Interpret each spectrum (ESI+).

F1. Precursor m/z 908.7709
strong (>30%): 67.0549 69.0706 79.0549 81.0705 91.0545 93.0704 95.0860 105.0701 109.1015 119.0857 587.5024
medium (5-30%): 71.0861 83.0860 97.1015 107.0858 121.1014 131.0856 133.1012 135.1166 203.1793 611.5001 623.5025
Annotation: Tentative composition C58H102NO6+. Elutes at 1081 s.
Peak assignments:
- 203.1793 C15H23+
- 135.1166 C10H15+
- 133.1012 C10H13+
- 131.0856 C10H11+
- 121.1014 C9H13+
- 119.0857 C9H11+
- 109.1015 C8H13+
- 107.0858 C8H11+
- 105.0701 C8H9+
- 97.1015 C7H13+
- 95.0860 C7H11+
- 93.0704 C7H9+
- 91.0545 C7H7+
- 83.0860 C6H11+
- 81.0705 C6H9+
- 79.0549 C6H7+
- 71.0861 C5H11+
- 69.0706 C5H9+
- 67.0549 C5H7+

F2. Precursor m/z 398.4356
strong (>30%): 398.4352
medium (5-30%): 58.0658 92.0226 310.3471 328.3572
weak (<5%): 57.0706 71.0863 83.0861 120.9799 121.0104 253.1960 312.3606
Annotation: The ion is C26H56NO+. Elutes at 1033 s.
Peak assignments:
- 398.4352 C26H56NO+ (precursor)
- 310.3471 C21H44N+ loss of C5H12O
- 83.0861 C6H11+
- 71.0863 C5H11+
- 58.0658 C3H8N+
- 57.0706 C4H9+

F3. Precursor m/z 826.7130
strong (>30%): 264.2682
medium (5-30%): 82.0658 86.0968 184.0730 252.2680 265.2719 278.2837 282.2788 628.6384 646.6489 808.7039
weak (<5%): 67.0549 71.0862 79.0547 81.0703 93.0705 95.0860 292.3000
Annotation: Head-group and chain ions give hexosylceramide: HexCer 18:1;O2/25:0, C49H95NO8, [M+H]+. Double-bond positions are not determined. Elutes at 1007 s.
Peak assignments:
- 808.7039 C49H94NO7+ loss of H2O
- 95.0860 C7H11+
- 82.0658 C5H8N+
- 81.0703 C6H9+

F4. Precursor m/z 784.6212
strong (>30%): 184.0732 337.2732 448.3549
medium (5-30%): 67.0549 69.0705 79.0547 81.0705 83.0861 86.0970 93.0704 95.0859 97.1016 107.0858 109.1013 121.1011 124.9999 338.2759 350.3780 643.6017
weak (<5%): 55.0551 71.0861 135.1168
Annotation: The ion is C45H87NO7P+. Elutes at 985 s.
Peak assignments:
- 448.3549 C28H48O4+•
- 184.0732 C5H15NO4P+
- 135.1168 C10H15+
- 124.9999 C2H6O4P+
- 121.1011 C9H13+
- 109.1013 C8H13+
- 107.0858 C8H11+
- 97.1016 C7H13+
- 95.0859 C7H11+
- 93.0704 C7H9+
- 86.0970 C5H12N+
- 83.0861 C6H11+
- 81.0705 C6H9+
- 79.0547 C6H7+
- 71.0861 C5H11+
- 69.0705 C5H9+
- 67.0549 C5H7+
- 55.0551 C4H7+

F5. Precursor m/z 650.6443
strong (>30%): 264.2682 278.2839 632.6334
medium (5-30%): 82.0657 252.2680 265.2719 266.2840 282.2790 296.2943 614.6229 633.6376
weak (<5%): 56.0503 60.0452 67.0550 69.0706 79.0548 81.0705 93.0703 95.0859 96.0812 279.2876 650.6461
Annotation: [M+H]+ of Cer 42:1;O2, C42H83NO3 (rule-based lipid annotation). Elutes at 1020 s.
Peak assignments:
- 650.6461 C42H84NO3+ (precursor)
- 95.0859 C7H11+
- 82.0657 C5H8N+
- 81.0705 C6H9+

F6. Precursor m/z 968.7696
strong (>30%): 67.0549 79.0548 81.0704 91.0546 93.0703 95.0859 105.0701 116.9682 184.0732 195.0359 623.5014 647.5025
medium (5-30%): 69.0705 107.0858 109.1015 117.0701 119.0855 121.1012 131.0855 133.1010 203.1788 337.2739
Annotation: Level 4: C63H102NO6+. Elutes at 1055 s.
Peak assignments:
- 337.2739 C21H37O3+
- 184.0732 C9H12O4+•
- 133.1010 C10H13+
- 131.0855 C10H11+
- 121.1012 C9H13+
- 119.0855 C9H11+
- 117.0701 C9H9+
- 109.1015 C8H13+
- 107.0858 C8H11+
- 105.0701 C8H9+
- 95.0859 C7H11+
- 93.0703 C7H9+
- 91.0546 C7H7+
- 81.0704 C6H9+
- 79.0548 C6H7+
- 69.0705 C5H9+
- 67.0549 C5H7+

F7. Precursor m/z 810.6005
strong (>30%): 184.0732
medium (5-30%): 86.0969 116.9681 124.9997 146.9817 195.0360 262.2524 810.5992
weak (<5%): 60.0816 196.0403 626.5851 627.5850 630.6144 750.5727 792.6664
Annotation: [M+H]+ of PC 38:4, C46H84NO8P. Elutes at 974 s.
Peak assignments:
- 810.5992 C46H85NO8P+ (precursor)
- 184.0732 C5H15NO4P+
- 124.9997 C2H6O4P+
- 86.0969 C5H12N+
- 60.0816 C3H10N+

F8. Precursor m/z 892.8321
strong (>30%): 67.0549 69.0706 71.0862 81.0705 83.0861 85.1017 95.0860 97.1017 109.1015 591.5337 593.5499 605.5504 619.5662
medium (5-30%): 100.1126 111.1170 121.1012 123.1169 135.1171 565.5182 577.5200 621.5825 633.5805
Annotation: The ion is C56H110NO6+. Elutes at 1156 s.
Peak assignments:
- 621.5825 C40H77O4+
- 619.5662 C40H75O4+
- 605.5504 C39H73O4+
- 577.5200 C37H69O4+
- 135.1171 C10H15+
- 123.1169 C9H15+
- 121.1012 C9H13+
- 111.1170 C8H15+
- 109.1015 C8H13+
- 97.1017 C7H13+
- 95.0860 C7H11+
- 85.1017 C6H13+
- 83.0861 C6H11+
- 81.0705 C6H9+
- 71.0862 C5H11+
- 69.0706 C5H9+
- 67.0549 C5H7+

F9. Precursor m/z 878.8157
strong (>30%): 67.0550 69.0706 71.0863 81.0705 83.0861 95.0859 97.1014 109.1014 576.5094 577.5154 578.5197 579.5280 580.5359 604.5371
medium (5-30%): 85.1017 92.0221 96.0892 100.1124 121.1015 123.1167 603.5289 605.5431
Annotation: Tentative composition C55H108NO6+. Elutes at 1125 s.
Peak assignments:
- 123.1167 C9H15+
- 121.1015 C9H13+
- 109.1014 C8H13+
- 97.1014 C7H13+
- 95.0859 C7H11+
- 85.1017 C6H13+
- 83.0861 C6H11+
- 81.0705 C6H9+
- 71.0863 C5H11+
- 69.0706 C5H9+
- 67.0550 C5H7+

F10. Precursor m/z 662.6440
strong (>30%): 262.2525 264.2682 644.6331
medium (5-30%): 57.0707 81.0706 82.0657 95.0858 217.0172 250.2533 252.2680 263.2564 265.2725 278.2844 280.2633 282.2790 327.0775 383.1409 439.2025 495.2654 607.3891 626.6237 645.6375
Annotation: Cer 43:2;O2, C43H83NO3, [M+H]+; ceramide by its class-specific fragments. Elutes at 1013 s.
Peak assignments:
- 626.6237 C43H80NO+ loss of 2 H2O
- 278.2844 C19H36N+
- 250.2533 C17H32N+
- 95.0858 C7H11+
- 82.0657 C5H8N+
- 81.0706 C6H9+
- 57.0707 C4H9+

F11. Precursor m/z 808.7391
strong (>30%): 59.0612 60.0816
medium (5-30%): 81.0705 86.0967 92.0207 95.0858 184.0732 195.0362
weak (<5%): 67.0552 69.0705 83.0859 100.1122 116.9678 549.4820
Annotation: The ion is C50H98NO6+. Class: Glycerolipids. Elutes at 1069 s.
Peak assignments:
- 184.0732 C9H12O4+•
- 95.0858 C7H11+
- 81.0705 C6H9+

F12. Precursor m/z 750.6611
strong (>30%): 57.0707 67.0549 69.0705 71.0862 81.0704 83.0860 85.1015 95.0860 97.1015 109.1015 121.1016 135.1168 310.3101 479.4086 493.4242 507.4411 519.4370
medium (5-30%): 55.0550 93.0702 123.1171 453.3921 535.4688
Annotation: [M+NH4]+ of TG 43:2, C46H84O6 (rule-based lipid annotation). Elutes at 1039 s.
Peak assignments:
- 507.4411 C32H59O4+
- 135.1168 C10H15+
- 123.1171 C9H15+
- 121.1016 C9H13+
- 109.1015 C8H13+
- 97.1015 C7H13+
- 95.0860 C7H11+
- 93.0702 C7H9+
- 85.1015 C6H13+
- 83.0860 C6H11+
- 81.0704 C6H9+
- 71.0862 C5H11+
- 69.0705 C5H9+
- 67.0549 C5H7+
- 57.0707 C4H9+
- 55.0550 C4H7+

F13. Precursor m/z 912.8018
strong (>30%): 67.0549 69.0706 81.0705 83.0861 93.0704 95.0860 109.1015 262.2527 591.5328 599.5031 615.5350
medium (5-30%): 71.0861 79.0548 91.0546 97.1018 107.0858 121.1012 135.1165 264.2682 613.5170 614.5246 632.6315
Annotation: Lipid: TG 55:5 (C58H102O6, [M+NH4]+). Elutes at 1114 s.
Peak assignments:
- 615.5350 C40H71O4+
- 135.1165 C10H15+
- 121.1012 C9H13+
- 109.1015 C8H13+
- 107.0858 C8H11+
- 97.1018 C7H13+
- 95.0860 C7H11+
- 93.0704 C7H9+
- 91.0546 C7H7+
- 83.0861 C6H11+
- 81.0705 C6H9+
- 79.0548 C6H7+
- 71.0861 C5H11+
- 69.0706 C5H9+
- 67.0549 C5H7+

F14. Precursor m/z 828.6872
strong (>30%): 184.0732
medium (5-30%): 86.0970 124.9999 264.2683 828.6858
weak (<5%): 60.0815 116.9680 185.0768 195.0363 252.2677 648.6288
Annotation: Lipid: PC O-40:2 (C48H94NO7P, [M+H]+). Elutes at 990 s.
Peak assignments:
- 828.6858 C48H95NO7P+ (precursor)
- 184.0732 C5H15NO4P+
- 124.9999 C2H6O4P+
- 86.0970 C5H12N+

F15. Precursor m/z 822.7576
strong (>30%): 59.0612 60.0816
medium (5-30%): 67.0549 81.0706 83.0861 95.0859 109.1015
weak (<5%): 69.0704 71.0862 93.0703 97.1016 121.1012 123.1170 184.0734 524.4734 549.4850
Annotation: The ion is C51H100NO6+. Elutes at 1085 s.
Peak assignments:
- 109.1015 C8H13+
- 95.0859 C7H11+
- 93.0703 C7H9+
- 83.0861 C6H11+
- 81.0706 C6H9+
- 69.0704 C5H9+
- 67.0549 C5H7+

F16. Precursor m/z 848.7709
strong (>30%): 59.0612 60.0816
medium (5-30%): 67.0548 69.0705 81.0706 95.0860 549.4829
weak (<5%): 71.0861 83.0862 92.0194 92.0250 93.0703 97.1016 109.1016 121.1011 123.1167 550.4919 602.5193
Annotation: The ion is C53H102NO6+. Class: Glycerolipids. Elutes at 1088 s.
Peak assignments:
- 109.1016 C8H13+
- 97.1016 C7H13+
- 95.0860 C7H11+
- 93.0703 C7H9+
- 83.0862 C6H11+
- 81.0706 C6H9+
- 71.0861 C5H11+
- 69.0705 C5H9+
- 67.0548 C5H7+

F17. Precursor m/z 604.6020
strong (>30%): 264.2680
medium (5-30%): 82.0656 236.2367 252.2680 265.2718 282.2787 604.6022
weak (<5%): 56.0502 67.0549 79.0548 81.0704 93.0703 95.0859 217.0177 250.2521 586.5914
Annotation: Head-group and chain ions give ceramide: Cer 18:1;O2/22:0, C40H79NO3, [M+H-H2O]+. Double-bond positions are not determined. Elutes at 999 s.
Peak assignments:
- 604.6022 C40H78NO2+ (precursor)
- 82.0656 C5H8N+

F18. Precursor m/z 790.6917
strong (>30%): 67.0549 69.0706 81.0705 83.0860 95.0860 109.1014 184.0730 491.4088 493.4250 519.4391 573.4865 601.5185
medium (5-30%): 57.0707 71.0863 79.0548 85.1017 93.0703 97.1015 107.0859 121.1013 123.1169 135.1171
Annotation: Formula only (level 4): ion C49H92NO6+; adduct uncertain. Elutes at 1051 s.
Peak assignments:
- 184.0730 C9H12O4+•
- 135.1171 C10H15+
- 123.1169 C9H15+
- 121.1013 C9H13+
- 109.1014 C8H13+
- 107.0859 C8H11+
- 97.1015 C7H13+
- 95.0860 C7H11+
- 93.0703 C7H9+
- 85.1017 C6H13+
- 83.0860 C6H11+
- 81.0705 C6H9+
- 79.0548 C6H7+
- 71.0863 C5H11+
- 69.0706 C5H9+
- 67.0549 C5H7+
- 57.0707 C4H9+

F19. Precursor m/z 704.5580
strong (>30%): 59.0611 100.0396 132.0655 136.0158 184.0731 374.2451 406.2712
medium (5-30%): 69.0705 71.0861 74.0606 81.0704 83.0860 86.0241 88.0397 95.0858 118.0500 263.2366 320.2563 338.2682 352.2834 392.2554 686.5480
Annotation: Lipid: PC O-31:1 (C39H78NO7P, [M+H]+). Elutes at 966 s.
Peak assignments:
- 184.0731 C5H15NO4P+
- 136.0158 C3H7NO3P+
- 132.0655 C5H10NO3+
- 118.0500 C4H8NO3+
- 100.0396 C4H6NO2+
- 95.0858 C7H11+
- 88.0397 C3H6NO2+
- 86.0241 C3H4NO2+
- 83.0860 C6H11+
- 81.0704 C6H9+
- 74.0606 C3H8NO+
- 71.0861 C5H11+
- 69.0705 C5H9+

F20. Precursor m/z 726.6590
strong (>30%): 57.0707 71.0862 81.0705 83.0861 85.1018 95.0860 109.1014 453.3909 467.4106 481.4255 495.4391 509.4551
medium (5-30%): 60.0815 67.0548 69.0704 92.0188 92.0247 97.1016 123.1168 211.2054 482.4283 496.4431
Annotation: The ion is C44H88NO6+. Elutes at 1054 s.
Peak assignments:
- 481.4255 C30H57O4+
- 467.4106 C29H55O4+
- 211.2054 C14H27O+
- 123.1168 C9H15+
- 109.1014 C8H13+
- 97.1016 C7H13+
- 95.0860 C7H11+
- 85.1018 C6H13+
- 83.0861 C6H11+
- 81.0705 C6H9+
- 71.0862 C5H11+
- 69.0704 C5H9+
- 67.0548 C5H7+
- 57.0707 C4H9+

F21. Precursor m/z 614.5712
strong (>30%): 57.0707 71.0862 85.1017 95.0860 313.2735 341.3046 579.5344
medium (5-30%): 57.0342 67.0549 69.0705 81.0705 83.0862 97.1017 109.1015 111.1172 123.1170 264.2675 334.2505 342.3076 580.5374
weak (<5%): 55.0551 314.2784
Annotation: Head-group and chain ions give diacylglycerol: DG 16:0_18:0, C37H72O5, [M+NH4]+. Elutes at 989 s.
Peak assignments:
- 123.1170 C9H15+
- 111.1172 C8H15+
- 109.1015 C8H13+
- 97.1017 C7H13+
- 95.0860 C7H11+
- 85.1017 C6H13+
- 83.0862 C6H11+
- 81.0705 C6H9+
- 71.0862 C5H11+
- 69.0705 C5H9+
- 67.0549 C5H7+
- 57.0707 C4H9+
- 57.0342 C3H5O+

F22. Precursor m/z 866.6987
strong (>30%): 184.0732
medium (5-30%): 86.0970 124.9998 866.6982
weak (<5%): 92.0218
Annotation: The ion is best explained as C51H97NO7P+. Elutes at 989 s.
Peak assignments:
- 866.6982 C51H97NO7P+ (precursor)
- 184.0732 C5H15NO4P+
- 124.9998 C2H6O4P+
- 86.0970 C5H12N+

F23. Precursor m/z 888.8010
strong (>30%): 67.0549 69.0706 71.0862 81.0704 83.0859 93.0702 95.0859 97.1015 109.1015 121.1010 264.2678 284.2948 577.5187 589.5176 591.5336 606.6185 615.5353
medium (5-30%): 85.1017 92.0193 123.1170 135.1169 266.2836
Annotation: The ion is C56H106NO6+. Elutes at 1135 s.
Peak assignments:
- 615.5353 C40H71O4+
- 606.6185 C40H80NO2+
- 284.2948 C18H38NO+
- 135.1169 C10H15+
- 123.1170 C9H15+
- 121.1010 C9H13+
- 109.1015 C8H13+
- 97.1015 C7H13+
- 95.0859 C7H11+
- 93.0702 C7H9+
- 85.1017 C6H13+
- 83.0859 C6H11+
- 81.0704 C6H9+
- 71.0862 C5H11+
- 69.0706 C5H9+
- 67.0549 C5H7+

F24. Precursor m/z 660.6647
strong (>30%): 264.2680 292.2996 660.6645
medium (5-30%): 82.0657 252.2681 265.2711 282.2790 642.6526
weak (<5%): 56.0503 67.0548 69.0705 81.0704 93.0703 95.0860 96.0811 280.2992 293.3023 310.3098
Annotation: Cer 44:1;O2, C44H87NO3, [M+H-H2O]+; ceramide by its class-specific fragments. Only the total of carbons and double bonds is known. Elutes at 1054 s.
Peak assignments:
- 660.6645 C44H86NO2+ (precursor)
- 95.0860 C7H11+
- 93.0703 C7H9+
- 82.0657 C5H8N+
- 81.0704 C6H9+

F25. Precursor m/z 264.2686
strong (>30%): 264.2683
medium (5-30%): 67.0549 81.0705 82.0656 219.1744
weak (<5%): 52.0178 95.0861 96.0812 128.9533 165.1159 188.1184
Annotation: The ion is C18H34N+. Possibly formed in the source. Elutes at 1029 s.
Peak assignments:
- 264.2683 C18H34N+ (precursor)
- 96.0812 C6H10N+
- 95.0861 C7H11+
- 82.0656 C5H8N+
- 81.0705 C6H9+
- 67.0549 C5H7+
- 52.0178 C3H2N+

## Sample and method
Instrument: Q-Exactive MS
Study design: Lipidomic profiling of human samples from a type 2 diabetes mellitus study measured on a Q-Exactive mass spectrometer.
Run details: run type: pooled QC
Data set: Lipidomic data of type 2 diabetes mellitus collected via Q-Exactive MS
